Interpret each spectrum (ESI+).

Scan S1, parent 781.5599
> 50 % at m/z 355.2619 [C24H35O2+]; 373.2735 [C24H37O3+]; 391.2823 [C24H39O4+].
15–50 % at m/z 309.2540; 337.2525 [C24H33O+]; 374.2779.
≤ 15 % at m/z 107.0859 [C8H11+]; 171.1189; 189.0859; 201.1634 [C15H21+]; 241.1494; 247.1690 [C16H23O2+]; 259.1619; 299.2647; 309.2994; 312.2641; 319.2358; 322.2735; 338.2610 [C24H34O+•]; 339.1689; 356.2644; 357.2770 [C24H37O2+]; 374.1161; 413.2591; 504.2027; 561.1175; 701.3826; 771.4747.
Assignment: The ion is C48H77O8+. Likely class: Steroids and steroid derivatives. Eluted at 364 s.

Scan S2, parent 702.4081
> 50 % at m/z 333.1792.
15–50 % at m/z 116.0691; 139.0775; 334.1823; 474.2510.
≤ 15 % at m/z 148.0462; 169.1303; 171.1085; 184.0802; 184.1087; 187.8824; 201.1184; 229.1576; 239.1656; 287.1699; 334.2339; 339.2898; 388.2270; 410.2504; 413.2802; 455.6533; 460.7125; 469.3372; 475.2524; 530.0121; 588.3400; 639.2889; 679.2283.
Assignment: Unknown. Eluted at 366 s.

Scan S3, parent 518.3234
> 50 % at m/z 184.0732 [C5H15NO4P+].
15–50 % at m/z 55.9568; 104.1084; 117.0694 [C9H9+]; 120.9663; 130.9936; 135.0885; 171.1140; 173.0593 [C11H9O2+]; 184.8730; 185.0735; 188.1171; 204.0072; 205.0392; 254.9490; 264.0332; 302.9318; 342.1707; 430.2199; 465.1655; 516.3859.
≤ 15 % at m/z 124.9960; 174.1279 [C12H16N+]; 312.1662; 312.2646; 385.1238; 431.6559; 481.3165.
Assignment: LPC 18:3, C26H48NO7P, [M+H]+; lysophosphatidylcholine by its class-specific fragments. Eluted at 376 s.

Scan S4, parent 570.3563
> 50 % at m/z 184.0728 [C5H15NO4P+].
15–50 % at m/z 124.9979; 185.0808 [C9H13O4+].
≤ 15 % at m/z 85.0768; 91.0548 [C7H7+]; 98.9842 [H4O4P+]; 104.1059; 132.0789; 145.1033; 164.0074; 165.1218; 203.1424 [C14H19O+]; 240.1050; 260.1364; 285.2349; 303.8081; 314.2740; 326.2621; 331.2540; 349.0002; 387.3082; 395.2508; 479.2652; 485.3245; 508.2293; 513.2068; 531.3002; 568.3521.
Assignment: lysophosphatidylcholine; LPC 22:5; C30H52NO7P; [M+H]+. Eluted at 401 s.

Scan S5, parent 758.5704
> 50 % at m/z 184.0739 [C5H15NO4P+].
≤ 15 % at m/z 82.9466; 124.9990 [C2H6O4P+]; 137.1595; 185.0798; 186.0776; 219.9897; 221.0731; 234.8172; 251.1825; 280.2872; 295.1422; 306.2794 [C20H36NO+]; 318.0978; 339.2863; 348.2979; 361.1843; 361.3203; 376.2302; 405.3358 [C26H45O3+]; 428.9258; 473.2558; 619.2389; 639.4752 [C37H68O6P+]; 674.0164; 756.5302; 756.8145; 756.9895.
Assignment: Fragments are those of a phosphatidylcholine. Mass fits PC 34:2, C42H80NO8P, as [M+H]+. Eluted at 564 s.

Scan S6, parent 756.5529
> 50 % at m/z 184.0726 [C5H15NO4P+].
15–50 % at m/z 108.0902; 185.0755; 483.1848; 756.5439.
≤ 15 % at m/z 68.9665; 69.9838; 175.1445; 183.9579; 186.0777; 227.0211; 233.1810; 243.1976 [C17H25N+•]; 263.8523; 264.2615; 284.8138; 343.2231 [C15H36O6P+]; 392.2682; 425.1346; 428.9632; 442.7451; 465.7444; 594.3652; 608.2771; 611.4090 [C34H60O7P+]; 631.3531; 697.4512; 751.2419.
Assignment: [M+H]+ of PC 34:3, C42H78NO8P (rule-based lipid annotation). Eluted at 605 s.

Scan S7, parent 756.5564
> 50 % at m/z 184.0717; 756.5565 [C42H79NO8P+ precursor].
15–50 % at m/z 186.1241.
≤ 15 % at m/z 87.0407; 97.0751; 98.0745; 123.0480; 175.1342; 184.1053; 185.0733; 190.9003; 198.9203; 208.1079; 263.1685 [C19H21N+•]; 264.2693 [C18H34N+]; 284.8187; 317.9212; 353.7996; 356.2229 [C22H30NO3+]; 413.2228 [C25H34O3P+]; 420.7893; 447.1946; 476.2757 [C23H43NO7P+]; 545.3856; 573.4572; 663.4600; 696.4444; 754.5997.
Assignment: phosphatidylcholine; PC 34:3; C42H78NO8P; [M+H]+. Eluted at 613 s.

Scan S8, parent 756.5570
> 50 % at m/z 756.5611 [C42H79NO8P+ precursor].
15–50 % at m/z 184.0734 [C5H15NO4P+].
≤ 15 % at m/z 83.0807; 104.1057; 121.0974; 150.0484; 156.9340; 175.1364 [C12H17N+•]; 185.1000; 233.1812; 302.7827; 319.1836; 337.3301; 371.2612 [C27H33N+•]; 378.3074; 392.2994; 411.2685 [C30H35O+]; 418.9840; 423.1773; 465.7011; 477.8682; 493.1189; 519.9738; 584.4233 [C33H61O6P+•]; 607.3846; 651.3935; 733.5273; 754.5320.
Assignment: Fragments are those of a phosphatidylcholine. Mass fits PC 34:3, C42H78NO8P, as [M+H]+. Eluted at 614 s.

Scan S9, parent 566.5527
> 50 % at m/z 264.2687 [C18H34N+].
15–50 % at m/z 264.2964; 265.2720; 282.2781 [C18H36NO+]; 310.3071.
≤ 15 % at m/z 79.0505; 95.0818; 158.9680; 162.0480; 176.0694; 179.0627; 206.8882; 239.1140; 252.2679 [C17H34N+]; 253.0833; 281.0672; 283.2809; 283.3380; 284.2891; 285.3053; 302.0299; 311.3176; 318.9892; 327.3373; 339.8953; 371.1588; 434.3619; 507.2755.
Assignment: Head-group and chain ions give ceramide: Cer 18:1;O2/18:0, C36H71NO3, [M+H]+. Double-bond positions are not determined. Eluted at 682 s.

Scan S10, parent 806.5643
> 50 % at m/z 184.0731 [C5H15NO4P+].
15–50 % at m/z 140.0642; 185.0382; 291.1710 [C14H28O4P+]; 390.1025; 413.2917; 548.4588; 574.3146; 619.5867; 743.0168; 804.5322.
≤ 15 % at m/z 151.0146 [C4H8O4P+]; 185.0795; 186.0726; 197.9823; 299.0696; 308.0012; 377.8446; 434.8384; 480.1971; 497.1542; 503.7312; 536.7991; 550.7563; 569.2903; 589.5781; 642.6324; 716.5754 [C44H79NO4P+].
Assignment: PC 38:6, C46H80NO8P, [M+H]+; phosphatidylcholine by its class-specific fragments. Sum composition; the individual chains are not resolved. Eluted at 800 s.

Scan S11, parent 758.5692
> 50 % at m/z 184.0728 [C5H15NO4P+].
15–50 % at m/z 209.0353 [C10H10O3P+]; 242.2828 [C16H36N+]; 247.1217 [C14H17NO3+•]; 646.9432; 756.5389; 758.5627 [C42H81NO8P+ precursor].
≤ 15 % at m/z 107.9024; 110.9968; 140.0689; 158.1544 [C9H20NO+]; 186.0726; 218.9124; 219.0478; 238.9112; 243.2847; 284.8155; 306.9032; 314.0803; 333.1418; 382.9779; 388.1145; 475.3263; 522.8711; 537.3964 [C31H56NO4P+•]; 554.7709; 570.6428; 631.4490.
Assignment: Lipid: PC 34:2 (C42H80NO8P, [M+H]+). Eluted at 800 s.

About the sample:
Source: Mus musculus
Mass spectrometer: maXis
Health: healthy
Sex: female
Method: extraction methanol-water (1:1); C18 positive ESI
Genotype: specific pathogen free
Extract: methanol-water (1:1)
Data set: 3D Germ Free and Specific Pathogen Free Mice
